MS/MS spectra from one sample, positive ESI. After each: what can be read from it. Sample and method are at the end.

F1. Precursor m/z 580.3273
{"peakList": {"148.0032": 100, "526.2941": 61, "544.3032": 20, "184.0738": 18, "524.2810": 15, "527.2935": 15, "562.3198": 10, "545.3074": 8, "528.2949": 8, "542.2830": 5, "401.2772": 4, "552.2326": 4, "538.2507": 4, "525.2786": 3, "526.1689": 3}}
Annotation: Level 3: related to the [M+Na]+ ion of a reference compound, CC(CCC(O)C(C)C(=O)NCCS(=O)(=O)O)C1CCC2C3C(O)CC4CC(O)CCC4(C)C3CC(O)C12C, with -O (-15.9949 Da). Formula C29H51NO7S, [M+Na]+. The scaffold is a hypothesis. It comes off at 4.9 min.
Peak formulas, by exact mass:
  562.3198 = C29H49NNaO6S+ loss of H2O

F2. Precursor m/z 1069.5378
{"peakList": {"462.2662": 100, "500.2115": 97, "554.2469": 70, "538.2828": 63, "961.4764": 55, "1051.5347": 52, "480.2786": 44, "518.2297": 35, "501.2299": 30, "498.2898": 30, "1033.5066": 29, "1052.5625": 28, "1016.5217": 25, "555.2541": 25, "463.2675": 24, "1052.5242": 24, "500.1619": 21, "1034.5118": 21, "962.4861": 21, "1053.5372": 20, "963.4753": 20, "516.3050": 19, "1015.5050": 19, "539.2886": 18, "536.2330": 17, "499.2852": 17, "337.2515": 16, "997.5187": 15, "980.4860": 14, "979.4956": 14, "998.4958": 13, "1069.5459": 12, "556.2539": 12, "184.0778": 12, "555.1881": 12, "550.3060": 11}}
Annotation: Composition C52H90KN2O14S2+; not identified further. This ion alone may not settle the call. It comes off at 4.3 min.
Peak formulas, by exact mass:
  962.4861 = C49H81KNO11S2+
  1016.5217 = C49H87KNO14S2+ loss of C3H3N
  1034.5118 = C52H85KNO13S2+ loss of H2O + NH3
  1051.5347 = C52H88KN2O13S2+ loss of H2O
  1052.5242 = C52H87KNO14S2+ loss of NH3
  1069.5459 = C52H90KN2O14S2+ (precursor)

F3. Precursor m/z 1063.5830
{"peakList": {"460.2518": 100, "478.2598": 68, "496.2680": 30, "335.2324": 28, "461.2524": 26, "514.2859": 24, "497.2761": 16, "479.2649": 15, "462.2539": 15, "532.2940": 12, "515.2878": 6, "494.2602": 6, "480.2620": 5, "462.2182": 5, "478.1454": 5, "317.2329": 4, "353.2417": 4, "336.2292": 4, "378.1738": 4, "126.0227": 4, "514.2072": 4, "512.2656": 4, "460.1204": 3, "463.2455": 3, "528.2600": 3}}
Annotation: Composition C52H91N2O16S2+; not identified further. Class: Steroids and steroid derivatives. It comes off at 3.5 min.
Peak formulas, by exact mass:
  335.2324 = C19H31N2O3+

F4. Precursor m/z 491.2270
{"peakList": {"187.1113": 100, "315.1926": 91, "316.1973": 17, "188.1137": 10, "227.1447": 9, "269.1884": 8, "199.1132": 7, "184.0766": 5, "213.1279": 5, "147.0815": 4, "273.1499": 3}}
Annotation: Likely formula C26H34O9 ([M+H]+, ion C26H35O9+). It comes off at 5.0 min.
Chance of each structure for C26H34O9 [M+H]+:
  CC(C)c1ccc2c(c1)C(=O)CC1C(C)(C(=O)OC3OC(C(=O)O)C(O)C(O)C3O)CCCC21C (in silico): 0.19
  not listed: 0.81
Peak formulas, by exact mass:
  187.1113 = C13H15O+
  199.1132 = C14H15O+
  213.1279 = C15H17O+
  227.1447 = C16H19O+
  269.1884 = C19H25O+
  315.1926 = C20H27O3+

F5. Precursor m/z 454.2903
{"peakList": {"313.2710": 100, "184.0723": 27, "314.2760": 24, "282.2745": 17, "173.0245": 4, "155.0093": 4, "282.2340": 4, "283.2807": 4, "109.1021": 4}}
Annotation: Composition C21H45NO7P+; not identified further. Class: Glycerophospholipids. It comes off at 5.9 min.
Peak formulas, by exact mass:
  313.2710 = C19H37O3+

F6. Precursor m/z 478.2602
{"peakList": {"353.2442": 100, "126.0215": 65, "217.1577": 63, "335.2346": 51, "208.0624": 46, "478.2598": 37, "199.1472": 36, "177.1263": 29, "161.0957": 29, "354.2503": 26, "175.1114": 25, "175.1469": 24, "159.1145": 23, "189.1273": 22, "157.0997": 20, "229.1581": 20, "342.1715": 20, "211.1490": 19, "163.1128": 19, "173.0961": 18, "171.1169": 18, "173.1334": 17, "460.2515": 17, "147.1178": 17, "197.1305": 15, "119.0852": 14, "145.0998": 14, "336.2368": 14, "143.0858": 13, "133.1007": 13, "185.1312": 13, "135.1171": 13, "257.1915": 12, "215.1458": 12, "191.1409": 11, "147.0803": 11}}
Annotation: Likely formula C26H39NO5S ([M+H]+, ion C26H40NO5S+). Class: Steroids and steroid derivatives. It comes off at 4.8 min.
Chance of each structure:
  CC(CCC(=O)NCCS(=O)(=O)O)C1CCC2C3C=CC4=CC(=O)CCC4(C)C3CCC12C as [M+H]+ (in silico): 0.17
  CC(CCC(=O)NCCS(=O)(=O)O)C1CCC2C3C(O)CC4=CC(=O)CCC4(C)C3CCC12C as [M+H-H2O]+: 0.06
  not listed: 0.77
Peak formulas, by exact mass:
  119.0852 = C9H11+
  126.0215 = C2H8NO3S+
  133.1007 = C10H13+
  135.1171 = C10H15+
  143.0858 = C11H11+
  145.0998 = C11H13+
  147.0803 = C10H11O+
  147.1178 = C11H15+
  157.0997 = C12H13+
  161.0957 = C11H13O+
  163.1128 = C11H15O+
  171.1169 = C13H15+
  173.0961 = C12H13O+
  173.1334 = C13H17+
  175.1114 = C12H15O+
  175.1469 = C13H19+
  177.1263 = C12H17O+
  185.1312 = C14H17+
  189.1273 = C13H17O+
  191.1409 = C13H19O+
  197.1305 = C15H17+
  199.1472 = C15H19+
  208.0624 = C7H14NO4S+
  211.1490 = C16H19+
  215.1458 = C12H23OS+
  217.1577 = C15H21O+
  229.1581 = C16H21O+
  335.2346 = C24H31O+
  353.2442 = C24H33O2+
  460.2515 = C26H38NO4S+ loss of H2O
  478.2598 = C26H40NO5S+ (precursor)

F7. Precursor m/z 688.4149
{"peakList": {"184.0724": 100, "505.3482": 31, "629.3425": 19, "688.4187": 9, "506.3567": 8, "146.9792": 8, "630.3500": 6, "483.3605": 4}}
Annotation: Composition C33H64NNaO10P+; not identified further. Class: Glycerophospholipids. It comes off at 6.5 min.
Peak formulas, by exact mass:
  629.3425 = C30H55NaO10P+ loss of C3H9N
  688.4187 = C33H64NNaO10P+ (precursor)

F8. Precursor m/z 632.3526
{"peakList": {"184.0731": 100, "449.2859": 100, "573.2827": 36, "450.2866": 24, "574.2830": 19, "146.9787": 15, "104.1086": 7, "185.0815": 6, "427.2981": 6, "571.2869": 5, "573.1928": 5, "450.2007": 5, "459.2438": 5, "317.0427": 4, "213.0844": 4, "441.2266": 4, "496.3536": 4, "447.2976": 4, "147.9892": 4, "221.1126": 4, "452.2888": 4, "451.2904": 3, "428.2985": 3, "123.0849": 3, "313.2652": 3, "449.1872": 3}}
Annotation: Composition C29H56NNaO10P+; not identified further. Class: Glycerophospholipids. It comes off at 6.1 min.
Peak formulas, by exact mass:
  185.0815 = C9H13O4+
  573.2827 = C26H47NaO10P+ loss of C3H9N

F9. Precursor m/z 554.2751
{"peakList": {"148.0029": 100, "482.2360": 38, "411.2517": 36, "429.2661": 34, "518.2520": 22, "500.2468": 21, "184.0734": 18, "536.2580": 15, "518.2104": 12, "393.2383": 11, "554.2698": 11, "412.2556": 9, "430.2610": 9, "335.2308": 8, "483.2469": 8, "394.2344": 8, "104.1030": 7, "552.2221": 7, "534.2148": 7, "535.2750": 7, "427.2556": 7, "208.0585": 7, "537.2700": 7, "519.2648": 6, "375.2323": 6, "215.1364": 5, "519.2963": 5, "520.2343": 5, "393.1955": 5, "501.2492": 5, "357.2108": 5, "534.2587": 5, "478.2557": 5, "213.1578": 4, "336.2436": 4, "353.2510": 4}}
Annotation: Likely formula C26H45NO8S ([M+Na]+, ion C26H45NNaO8S+). Class: Steroids and steroid derivatives. It comes off at 3.5 min.
Chance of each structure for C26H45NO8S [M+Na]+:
  CC(CCC(=O)NCCS(=O)(=O)O)C1CCC2C3C(O)C(O)C4CC(O)CCC4(C)C3CC(O)C12C (in silico): 0.08
  CC(CCC(=O)NCCS(=O)(=O)O)C1CCC2C3C(O)CC4C(O)C(O)CCC4(C)C3CC(O)C12C: 0.04
  not listed: 0.88
Peak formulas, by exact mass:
  357.2108 = C19H33O4S+
  393.1955 = C18H33O7S+
  554.2698 = C26H45NNaO8S+ (precursor)

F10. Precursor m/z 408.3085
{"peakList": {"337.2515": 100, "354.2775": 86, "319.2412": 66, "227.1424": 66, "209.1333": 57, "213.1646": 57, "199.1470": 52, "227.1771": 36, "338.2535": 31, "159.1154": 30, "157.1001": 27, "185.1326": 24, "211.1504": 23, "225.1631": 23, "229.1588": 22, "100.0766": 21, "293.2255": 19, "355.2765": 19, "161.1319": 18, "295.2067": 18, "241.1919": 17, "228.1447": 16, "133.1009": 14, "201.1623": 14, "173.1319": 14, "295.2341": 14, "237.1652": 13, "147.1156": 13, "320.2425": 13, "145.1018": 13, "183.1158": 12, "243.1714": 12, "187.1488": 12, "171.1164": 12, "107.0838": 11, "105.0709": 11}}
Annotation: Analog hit: glycocholic acid | CC(CCC(=O)NCC(=O)O)C1CCC2C3C(O)CC4CC(O)CCC4(C)C3CC(O)C12C | [M+H]+ | delta -58.0055 | -C2H2O2. So [M+H]+ of C24H41NO4. The link is tentative. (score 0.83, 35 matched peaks). It comes off at 4.6 min.
Peak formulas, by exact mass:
  100.0766 = C5H10NO+
  133.1009 = C10H13+
  145.1018 = C11H13+
  147.1156 = C11H15+
  157.1001 = C12H13+
  159.1154 = C12H15+
  161.1319 = C12H17+
  171.1164 = C13H15+
  173.1319 = C13H17+
  183.1158 = C14H15+
  185.1326 = C14H17+
  199.1470 = C15H19+
  201.1623 = C15H21+
  209.1333 = C16H17+
  213.1646 = C16H21+
  293.2255 = C22H29+
  295.2067 = C21H27O+
  319.2412 = C24H31+ loss of H11NO4
  337.2515 = C24H33O+ loss of H9NO3
  354.2775 = C24H36NO+ loss of 3 H2O

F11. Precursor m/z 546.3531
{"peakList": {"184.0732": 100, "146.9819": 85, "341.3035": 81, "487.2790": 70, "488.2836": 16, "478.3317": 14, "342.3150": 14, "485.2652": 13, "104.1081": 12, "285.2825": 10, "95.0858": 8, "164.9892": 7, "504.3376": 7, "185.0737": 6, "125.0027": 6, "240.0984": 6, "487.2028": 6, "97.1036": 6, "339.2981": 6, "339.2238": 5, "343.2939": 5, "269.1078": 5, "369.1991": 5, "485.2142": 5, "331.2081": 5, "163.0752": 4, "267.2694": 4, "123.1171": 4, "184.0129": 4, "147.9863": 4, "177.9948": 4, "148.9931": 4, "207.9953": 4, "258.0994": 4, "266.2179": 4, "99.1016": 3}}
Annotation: Composition C26H54NNaO7P+; not identified further. Class: Glycerophospholipids. It comes off at 6.3 min.
Peak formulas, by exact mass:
  95.0858 = C7H11+
  104.1081 = C5H14NO+
  163.0752 = C10H11O2+
  341.3035 = C21H41O3+
  478.3317 = C24H49NO6P+ loss of C2H5NaO
  487.2790 = C23H45NaO7P+ loss of C3H9N
  504.3376 = C24H52NNaO6P+ loss of C2H2O

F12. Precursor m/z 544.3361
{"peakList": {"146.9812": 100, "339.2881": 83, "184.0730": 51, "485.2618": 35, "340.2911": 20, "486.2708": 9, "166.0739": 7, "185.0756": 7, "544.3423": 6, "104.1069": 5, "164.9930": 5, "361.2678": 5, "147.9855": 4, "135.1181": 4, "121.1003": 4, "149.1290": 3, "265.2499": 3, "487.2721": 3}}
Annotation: Likely formula C26H52NO7P ([M+Na]+, ion C26H52NNaO7P+). Class: Glycerophospholipids. It comes off at 6.0 min.
Peak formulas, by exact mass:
  104.1069 = C5H14NO+
  121.1003 = C9H13+
  135.1181 = C10H15+
  485.2618 = C23H43NaO7P+ loss of C3H9N
  544.3423 = C26H52NNaO7P+ (precursor)

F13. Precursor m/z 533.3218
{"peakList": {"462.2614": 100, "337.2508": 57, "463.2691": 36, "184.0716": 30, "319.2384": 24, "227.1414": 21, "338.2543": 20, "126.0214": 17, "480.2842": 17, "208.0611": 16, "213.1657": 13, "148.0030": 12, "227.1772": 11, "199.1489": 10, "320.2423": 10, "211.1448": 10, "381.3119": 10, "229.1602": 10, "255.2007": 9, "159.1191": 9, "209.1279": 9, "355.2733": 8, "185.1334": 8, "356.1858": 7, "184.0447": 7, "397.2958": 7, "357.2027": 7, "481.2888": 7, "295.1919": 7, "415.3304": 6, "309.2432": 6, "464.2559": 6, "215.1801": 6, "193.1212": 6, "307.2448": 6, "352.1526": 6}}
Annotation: Formula only (level 4): C26H45NO7S, [M+NH4]+. It comes off at 4.5 min.
Peak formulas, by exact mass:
  126.0214 = C2H8NO3S+
  159.1191 = C9H19S+
  184.0447 = C4H10NO7+
  185.1334 = C14H17+
  193.1212 = C12H17O2+
  199.1489 = C15H19+
  208.0611 = C10H10NO4+
  209.1279 = C11H17N2O2+
  211.1448 = C11H19N2O2+
  213.1657 = C13H25S+
  215.1801 = C16H23+
  227.1414 = C16H19O+
  309.2432 = C19H33O3+
  355.2733 = C23H35N2O+
  381.3119 = C22H41N2O3+
  397.2958 = C23H41O5+
  463.2691 = C23H43O7S+ loss of C3H6N2

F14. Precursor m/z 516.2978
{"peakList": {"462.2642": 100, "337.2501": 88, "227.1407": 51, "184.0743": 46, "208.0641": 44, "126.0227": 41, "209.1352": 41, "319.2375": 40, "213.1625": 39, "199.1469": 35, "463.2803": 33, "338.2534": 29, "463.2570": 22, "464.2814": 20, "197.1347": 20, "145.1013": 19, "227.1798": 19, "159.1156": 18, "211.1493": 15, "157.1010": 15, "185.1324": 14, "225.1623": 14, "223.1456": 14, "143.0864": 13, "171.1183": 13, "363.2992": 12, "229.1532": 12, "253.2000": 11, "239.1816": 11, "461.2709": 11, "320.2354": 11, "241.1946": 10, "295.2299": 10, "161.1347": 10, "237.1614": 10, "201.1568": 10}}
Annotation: The ion is best explained as C26H46NO7S+. It comes off at 5.1 min.
Peak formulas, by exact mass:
  126.0227 = C2H8NO3S+
  143.0864 = C11H11+
  145.1013 = C11H13+
  157.1010 = C12H13+
  159.1156 = C12H15+
  161.1347 = C9H21S+
  171.1183 = C10H19S+
  185.1324 = C14H17+
  197.1347 = C12H21S+
  199.1469 = C15H19+
  208.0641 = C7H14NO4S+
  209.1352 = C13H21S+
  213.1625 = C16H21+
  223.1456 = C17H19+
  225.1623 = C17H21+
  227.1407 = C16H19O+
  227.1798 = C17H23+
  237.1614 = C18H21+
  239.1816 = C15H27S+
  241.1946 = C18H25+
  253.2000 = C16H29S+
  320.2354 = C23H30N+
  337.2501 = C24H33O+
  462.2642 = C26H40NO4S+ loss of 3 H2O

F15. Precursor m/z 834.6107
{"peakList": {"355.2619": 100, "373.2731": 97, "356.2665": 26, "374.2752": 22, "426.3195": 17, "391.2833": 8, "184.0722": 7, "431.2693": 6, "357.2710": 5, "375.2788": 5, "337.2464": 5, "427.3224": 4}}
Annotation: Composition C48H84NO10+; not identified further. Class: Steroids and steroid derivatives. It comes off at 5.0 min.
Peak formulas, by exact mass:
  355.2619 = C24H35O2+
  373.2731 = C24H37O3+
  391.2833 = C24H39O4+
  426.3195 = C24H44NO5+
  431.2693 = C33H35+

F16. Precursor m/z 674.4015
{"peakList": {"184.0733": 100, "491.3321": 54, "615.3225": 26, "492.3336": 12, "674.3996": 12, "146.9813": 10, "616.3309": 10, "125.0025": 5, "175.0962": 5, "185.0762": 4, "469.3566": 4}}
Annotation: Composition C32H62NNaO10P+; not identified further. Class: Glycerophospholipids. It comes off at 6.3 min.
Peak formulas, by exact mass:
  175.0962 = C8H15O4+
  615.3225 = C29H53NaO10P+ loss of C3H9N
  674.3996 = C32H62NNaO10P+ (precursor)

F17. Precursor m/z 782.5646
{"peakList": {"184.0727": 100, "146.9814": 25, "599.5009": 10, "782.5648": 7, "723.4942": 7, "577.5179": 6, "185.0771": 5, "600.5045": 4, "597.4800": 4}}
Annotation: [M+Na]+ of C42H82NO8P. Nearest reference: PC 34:1; the fit is partial. Compound class: phosphatidylcholine. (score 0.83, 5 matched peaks). It comes off at 6.1 min.
Peak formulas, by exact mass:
  723.4942 = C39H73NaO8P+ loss of C3H9N
  782.5648 = C42H82NNaO8P+ (precursor)

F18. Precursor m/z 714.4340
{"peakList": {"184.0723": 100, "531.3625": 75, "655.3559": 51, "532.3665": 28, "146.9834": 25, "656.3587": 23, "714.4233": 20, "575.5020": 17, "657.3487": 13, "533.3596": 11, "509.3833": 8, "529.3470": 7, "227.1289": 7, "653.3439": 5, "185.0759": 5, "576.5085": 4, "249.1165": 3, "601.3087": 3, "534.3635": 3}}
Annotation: Composition C35H66NNaO10P+; not identified further. Class: Glycerophospholipids. It comes off at 6.5 min.
Peak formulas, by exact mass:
  227.1289 = C12H19O4+
  655.3559 = C32H57NaO10P+ loss of C3H9N
  714.4233 = C35H66NNaO10P+ (precursor)

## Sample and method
Source given for the study: animalia
Mass spectrometer: maXis
Preparation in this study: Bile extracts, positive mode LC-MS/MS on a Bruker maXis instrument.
Method: positive mode LC-MS/MS, maXis
Material: bile
Data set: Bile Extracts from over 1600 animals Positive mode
Tags: Bile Acids, Animals, Bile Salts
